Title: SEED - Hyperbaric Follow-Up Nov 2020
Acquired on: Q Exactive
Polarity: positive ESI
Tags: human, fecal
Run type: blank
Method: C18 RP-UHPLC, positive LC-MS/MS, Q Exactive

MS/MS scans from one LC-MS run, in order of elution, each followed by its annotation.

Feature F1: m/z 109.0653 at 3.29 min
strong (>30%): 67.0550 [C5H7+] 79.0549 [C6H7+] 81.0705 [C6H9+] 109.0653 [C7H9O+ (precursor)]
medium (5-30%): 53.0394 [C4H5+] 67.9357 69.0343 [C4H5O+]
weak (<5%): 55.0551 69.0707
Assignment: The ion is C7H9O+. Confidence 1.00.

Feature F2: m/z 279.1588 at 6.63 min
strong (>30%): 149.0235 [C8H5O3+]
medium (5-30%): 57.0707 [C4H9+] 69.0708 [C5H9+] 81.0705 [C6H9+] 95.0861 [C7H11+] 109.1014 [C8H13+] 121.1015 123.0807 137.0962 [C9H13O+] 279.1577 [C16H23O4+ (precursor)]
Assignment: Ion C16H23O4+, likely [M+H]+ of C16H22O4; structure open. Likely class: Benzene and substituted derivatives. Confidence 1.00.
Chance of each structure for C16H22O4 [M+H]+: Diisobutyl phthalate, CC(C)COC(=O)c1ccccc1C(=O)OCC(C)C (30%); Dibutyl phthalate, CCCCOC(=O)c1ccccc1C(=O)OCCCC (17%); MEHP, CCCCC(CC)COC(=O)c1ccccc1C(=O)O (6%); Di-tert-butyl phthalate, CC(C)(C)OC(=O)c1ccccc1C(=O)OC(C)(C)C (3%); not listed (44%)

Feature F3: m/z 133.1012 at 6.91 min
strong (>30%): 105.0703 [C8H9+] 133.1013 [C10H13+ (precursor)]
medium (5-30%): 91.0548 [C7H7+] 131.0859
weak (<5%): 54.9248 89.0027
Assignment: The ion is C10H13+. Confidence 1.00.

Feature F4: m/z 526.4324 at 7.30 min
strong (>30%): 89.0603 133.0862 327.2014 [C14H31O8+]
medium (5-30%): 87.0450 [C4H7O2+] 97.0656 [C6H9O+] 99.0449 [C5H7O2+] 101.0607 [C5H9O2+] 123.0814 177.1125
weak (<5%): 113.0602 [C6H9O2+]
Assignment: Ion C27H60NO8+, likely [M+NH4]+ of C27H56O8; structure open. Confidence 0.97.
Chance of each structure for C27H56O8 [M+NH4]+: CCCCCCCCCCCCCOCCOCCOCCOCCOCCOCCOCCO (19%); CCCCCCCCCCCC(C)OCCOCCOCCOCCOCCOCCOCCO (in silico) (10%); not listed (71%)

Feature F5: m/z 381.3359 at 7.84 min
strong (>30%): 69.0706 [C5H9+] 83.0863 [C6H11+] 95.0862 [C7H11+] 97.1017 [C7H13+] 109.1017 [C8H13+] 121.1014 123.1171 [C9H15+] 151.1485 [C11H19+] 363.3269 [C24H43O2+]
medium (5-30%): 137.0966 [C9H13O+]
Assignment: The ion is C24H45O3+. Confidence 0.94.

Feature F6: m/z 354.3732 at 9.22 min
strong (>30%): 60.0453 [C2H6NO+] 354.3739 [C23H48NO+ (precursor)]
medium (5-30%): 284.2967
weak (<5%): 55.9434 73.9718 85.1018 [C6H13+] 125.0990 270.0283
Assignment: The ion is C23H48NO+. Confidence 0.98.

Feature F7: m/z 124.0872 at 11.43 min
strong (>30%): 124.0873 [C6H10N3+ (precursor)]
medium (5-30%): 81.0454 [C4H5N2+] 83.0610 [C4H7N2+]
weak (<5%): 54.0347 [C3H4N+] 56.0504 68.0502 [C4H6N+] 82.0534 95.0613 [C5H7N2+]
Assignment: The ion is C6H10N3+. Confidence 1.00.
